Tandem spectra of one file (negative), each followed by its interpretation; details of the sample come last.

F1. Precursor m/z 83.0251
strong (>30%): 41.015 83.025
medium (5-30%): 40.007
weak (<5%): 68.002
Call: Likely formula C3H4N2O ([M-H]-, ion C3H3N2O-). RT 16.1 min. CE 77.
Ranked candidates for C3H4N2O [M-H]-: N-cyanoacetamide, CC(=O)NC#N (43%); none of these (57%)
Peak formulas, by exact mass: m/z 83.025 precursor; m/z 68.002 C2N2O-•

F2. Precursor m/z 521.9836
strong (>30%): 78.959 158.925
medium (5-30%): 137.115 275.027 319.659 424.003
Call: Likely formula C10H16N5O14P3 ([M-H]-, ion C10H15N5O14P3-). RT 16.0 min. CE 77.
Ranked candidates for C10H16N5O14P3 [M-H]-: Nc1nc2c(c(=O)[nH]1)NC1N2C2OC(COP(=O)(O)OP(=O)(O)OP(=O)(O)O)C1(O)C2O (11%); Guanosine triphosphate, Nc1nc2c(ncn2C2OC(COP(=O)(O)OP(=O)(O)OP(=O)(O)O)C(O)C2O)c(=O)[nH]1 (11%); Nc1nc2c([nH]c(=O)n2C2CC(O)C(COP(=O)(O)OP(=O)(O)OP(=O)(O)O)O2)c(=O)[nH]1 (10%); Nc1nc2c(ncn2C2CC(O)C(C(O)OP(=O)(O)OP(=O)(O)OP(=O)(O)O)O2)c(=O)[nH]1 (3%); Cc1cn(C2CC(O)C(COP(=O)(O)OP(=O)(O)OP(=O)(O)O)(N=[N+]=[N-])O2)c(=O)[nH]c1=O (3%); none of these (62%)
Peak formulas, by exact mass: m/z 275.027 C7H7N4O8-; m/z 78.959 O3P-

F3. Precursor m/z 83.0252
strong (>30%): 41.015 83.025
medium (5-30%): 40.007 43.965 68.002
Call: Likely formula C3H4N2O ([M-H]-, ion C3H3N2O-). RT 16.2 min. CE 77.
Ranked candidates for C3H4N2O [M-H]-: N-cyanoacetamide, CC(=O)NC#N (43%); none of these (57%)
Peak formulas, by exact mass: m/z 83.025 precursor; m/z 68.002 C2N2O-•

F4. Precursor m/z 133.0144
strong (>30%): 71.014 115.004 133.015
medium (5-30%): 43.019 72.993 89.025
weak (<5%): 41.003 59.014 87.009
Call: Neutral formula C4H6O5 ([M-H]-); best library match Malic acid, SMILES O=C(O)CC(O)C(=O)O. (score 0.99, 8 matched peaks). RT 16.2 min. CE 77.
Peak formulas, by exact mass: m/z 133.015 precursor; m/z 115.004 C4H3O4- (loss of H2O); m/z 89.025 C3H5O3- (loss of CO2); m/z 87.009 C3H3O3- (loss of CH2O2); m/z 72.993 C2HO3- (loss of C2H4O2); m/z 71.014 C3H3O2- (loss of CH2O3); m/z 59.014 C2H3O2- acetate or sugar cross-ring ion; m/z 43.019 C2H3O- (loss of C2H2O4); m/z 41.003 C2HO- (loss of C2H4O4)

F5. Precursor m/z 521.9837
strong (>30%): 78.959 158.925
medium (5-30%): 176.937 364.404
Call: The ion is C10H15N5O14P3-. RT 15.9 min. CE 77.
Ranked candidates for C10H16N5O14P3 [M-H]-: Guanosine triphosphate, Nc1nc2c(ncn2C2OC(COP(=O)(O)OP(=O)(O)OP(=O)(O)O)C(O)C2O)c(=O)[nH]1 (14%); Nc1nc2c([nH]c(=O)n2C2CC(O)C(COP(=O)(O)OP(=O)(O)OP(=O)(O)O)O2)c(=O)[nH]1 (12%); none of these (74%)
Peak formulas, by exact mass: m/z 78.959 O3P-

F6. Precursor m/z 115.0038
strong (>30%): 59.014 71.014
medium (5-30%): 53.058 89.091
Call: Likely formula C4H4O4 ([M-H]-, ion C4H3O4-). RT 16.1 min. CE 77.
Ranked candidates for C4H4O4 [M-H]-: Fumaric acid, O=C(O)C=CC(=O)O (36%); 2-methyl-3-oxooxirane-2-carboxylic acid, CC1(C(=O)O)OC1=O (14%); none of these (50%)
Peak formulas, by exact mass: m/z 71.014 C3H3O2- (loss of CO2); m/z 59.014 C2H3O2- (loss of C2O2)

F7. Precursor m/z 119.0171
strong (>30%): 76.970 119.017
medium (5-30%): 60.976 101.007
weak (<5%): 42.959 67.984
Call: Ion formula probably C4H7O2S-. RT 16.0 min. CE 77.
Peak formulas, by exact mass: m/z 119.017 precursor; m/z 101.007 C4H5OS- (loss of H2O); m/z 76.970 CHO2S- (loss of C3H6); m/z 60.976 CHOS- (loss of C3H6O)

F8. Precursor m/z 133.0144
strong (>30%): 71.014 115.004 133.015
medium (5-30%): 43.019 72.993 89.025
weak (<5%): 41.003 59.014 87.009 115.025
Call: Neutral formula C4H6O5 ([M-H]-); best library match Malic acid, SMILES C(O)(CC(=O)O)C(=O)O. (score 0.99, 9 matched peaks). RT 16.1 min. CE 77.
Peak formulas, by exact mass: m/z 133.015 precursor; m/z 115.004 C4H3O4- (loss of H2O); m/z 89.025 C3H5O3- (loss of CO2); m/z 87.009 C3H3O3- (loss of CH2O2); m/z 72.993 C2HO3- (loss of C2H4O2); m/z 71.014 C3H3O2- (loss of CH2O3); m/z 59.014 C2H3O2- acetate or sugar cross-ring ion; m/z 43.019 C2H3O- (loss of C2H2O4); m/z 41.003 C2HO- (loss of C2H4O4)

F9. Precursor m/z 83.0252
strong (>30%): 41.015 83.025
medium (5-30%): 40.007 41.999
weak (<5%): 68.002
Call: Likely formula C3H4N2O ([M-H]-, ion C3H3N2O-). RT 16.1 min. CE 77.
Ranked candidates for C3H4N2O [M-H]-: N-cyanoacetamide, CC(=O)NC#N (43%); none of these (57%)
Peak formulas, by exact mass: m/z 83.025 precursor; m/z 68.002 C2N2O-•; m/z 41.999 CNO- (loss of C2H3N)

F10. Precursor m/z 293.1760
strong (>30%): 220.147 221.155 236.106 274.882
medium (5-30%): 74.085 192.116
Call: Formula only (level 4): ion C17H25O4-; adduct uncertain. RT 16.0 min. CE 77.
Peak formulas, by exact mass: m/z 236.106 C13H16O4-•; m/z 221.155 C14H21O2- (loss of C3H4O2); m/z 220.147 C14H20O2-•; m/z 192.116 C12H16O2-•

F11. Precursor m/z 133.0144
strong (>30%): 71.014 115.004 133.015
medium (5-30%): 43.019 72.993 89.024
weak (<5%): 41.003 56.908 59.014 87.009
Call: Level 2: Malic acid | C4H6O5 | [M-H]- | O=C(O)CC(O)C(=O)O. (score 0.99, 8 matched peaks). RT 16.1 min. CE 77.
Peak formulas, by exact mass: m/z 133.015 precursor; m/z 115.004 C4H3O4- (loss of H2O); m/z 89.024 C3H5O3- (loss of CO2); m/z 87.009 C3H3O3- (loss of CH2O2); m/z 72.993 C2HO3- (loss of C2H4O2); m/z 71.014 C3H3O2- (loss of CH2O3); m/z 59.014 C2H3O2- acetate or sugar cross-ring ion; m/z 43.019 C2H3O- (loss of C2H2O4); m/z 41.003 C2HO- (loss of C2H4O4)

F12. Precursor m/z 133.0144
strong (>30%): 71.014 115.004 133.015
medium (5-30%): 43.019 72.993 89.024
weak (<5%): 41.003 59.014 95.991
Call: [M-H]-, C4H6O5, O=C(O)CC(O)C(=O)O, Malic acid [level 2]. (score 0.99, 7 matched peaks). RT 16.2 min. CE 77.
Peak formulas, by exact mass: m/z 133.015 precursor; m/z 115.004 C4H3O4- (loss of H2O); m/z 89.024 C3H5O3- (loss of CO2); m/z 72.993 C2HO3- (loss of C2H4O2); m/z 71.014 C3H3O2- (loss of CH2O3); m/z 59.014 C2H3O2- acetate or sugar cross-ring ion; m/z 43.019 C2H3O- (loss of C2H2O4); m/z 41.003 C2HO- (loss of C2H4O4)

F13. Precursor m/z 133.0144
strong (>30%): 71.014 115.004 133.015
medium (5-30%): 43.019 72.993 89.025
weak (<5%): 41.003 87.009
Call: Putatively Malic acid (C4H6O5, [M-H]-): O=C(O)CC(O)C(=O)O. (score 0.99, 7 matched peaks). RT 16.0 min. CE 77.
Peak formulas, by exact mass: m/z 133.015 precursor; m/z 115.004 C4H3O4- (loss of H2O); m/z 89.025 C3H5O3- (loss of CO2); m/z 87.009 C3H3O3- (loss of CH2O2); m/z 72.993 C2HO3- (loss of C2H4O2); m/z 71.014 C3H3O2- (loss of CH2O3); m/z 43.019 C2H3O- (loss of C2H2O4); m/z 41.003 C2HO- (loss of C2H4O4)

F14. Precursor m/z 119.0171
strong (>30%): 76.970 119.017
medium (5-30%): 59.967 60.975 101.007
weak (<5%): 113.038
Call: Ion formula probably C4H7O2S-. Class: Sulfonyls. RT 15.9 min. CE 77.
Peak formulas, by exact mass: m/z 119.017 precursor; m/z 101.007 C4H5OS- (loss of H2O); m/z 76.970 CHO2S- (loss of C3H6); m/z 60.975 CHOS- (loss of C3H6O)

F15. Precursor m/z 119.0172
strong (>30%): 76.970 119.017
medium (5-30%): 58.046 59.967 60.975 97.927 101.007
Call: Ion formula probably C4H7O2S-. Class: Sulfonyls. RT 16.1 min. CE 77.
Peak formulas, by exact mass: m/z 119.017 precursor; m/z 101.007 C4H5OS- (loss of H2O); m/z 76.970 CHO2S- (loss of C3H6); m/z 60.975 CHOS- (loss of C3H6O)

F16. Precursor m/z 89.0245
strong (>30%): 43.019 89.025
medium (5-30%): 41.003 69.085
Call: The ion is C3H5O3-. RT 16.0 min. CE 77.
Peak formulas, by exact mass: m/z 89.025 precursor; m/z 43.019 C2H3O- (loss of CH2O2); m/z 41.003 C2HO- (loss of CH4O2)

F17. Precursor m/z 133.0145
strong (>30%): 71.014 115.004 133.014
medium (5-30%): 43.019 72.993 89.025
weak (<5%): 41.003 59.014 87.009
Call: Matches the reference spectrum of Malic acid. Formula C4H6O5, ion [M-H]-, structure O=C(O)CC(O)C(=O)O. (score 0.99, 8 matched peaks). RT 15.9 min. CE 77.
Peak formulas, by exact mass: m/z 133.014 precursor; m/z 115.004 C4H3O4- (loss of H2O); m/z 89.025 C3H5O3- (loss of CO2); m/z 87.009 C3H3O3- (loss of CH2O2); m/z 72.993 C2HO3- (loss of C2H4O2); m/z 71.014 C3H3O2- (loss of CH2O3); m/z 59.014 C2H3O2- acetate or sugar cross-ring ion; m/z 43.019 C2H3O- (loss of C2H2O4); m/z 41.003 C2HO- (loss of C2H4O4)

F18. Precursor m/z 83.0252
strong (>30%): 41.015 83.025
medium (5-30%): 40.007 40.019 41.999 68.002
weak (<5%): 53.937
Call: Likely formula C3H4N2O ([M-H]-, ion C3H3N2O-). RT 16.2 min. CE 77.
Ranked candidates for C3H4N2O [M-H]-: N-cyanoacetamide, CC(=O)NC#N (31%); none of these (69%)
Peak formulas, by exact mass: m/z 83.025 precursor; m/z 68.002 C2N2O-•; m/z 41.999 CNO- (loss of C2H3N); m/z 40.019 C2H2N- (loss of HNCO)

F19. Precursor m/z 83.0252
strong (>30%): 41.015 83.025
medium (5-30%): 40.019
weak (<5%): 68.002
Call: Likely formula C3H4N2O ([M-H]-, ion C3H3N2O-). RT 15.9 min. CE 77.
Ranked candidates for C3H4N2O [M-H]-: N-cyanoacetamide, CC(=O)NC#N (43%); none of these (57%)
Peak formulas, by exact mass: m/z 83.025 precursor; m/z 68.002 C2N2O-•; m/z 40.019 C2H2N- (loss of HNCO)

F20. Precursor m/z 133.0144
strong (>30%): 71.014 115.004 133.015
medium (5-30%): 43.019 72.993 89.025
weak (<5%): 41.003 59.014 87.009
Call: Level 2: Malic acid | C4H6O5 | [M-H]- | O=C(O)CC(O)C(=O)O. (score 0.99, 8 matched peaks). RT 16.0 min. CE 77.
Peak formulas, by exact mass: m/z 133.015 precursor; m/z 115.004 C4H3O4- (loss of H2O); m/z 89.025 C3H5O3- (loss of CO2); m/z 87.009 C3H3O3- (loss of CH2O2); m/z 72.993 C2HO3- (loss of C2H4O2); m/z 71.014 C3H3O2- (loss of CH2O3); m/z 59.014 C2H3O2- acetate or sugar cross-ring ion; m/z 43.019 C2H3O- (loss of C2H2O4); m/z 41.003 C2HO- (loss of C2H4O4)

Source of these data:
Sample origin: Escherichia coli
MS platform: Thermo Orbitrap Exploris 240
Run details: material: bacterial cell pellet; strain: clinical isolate; time: 2 h; dose: 4x MIC
Study: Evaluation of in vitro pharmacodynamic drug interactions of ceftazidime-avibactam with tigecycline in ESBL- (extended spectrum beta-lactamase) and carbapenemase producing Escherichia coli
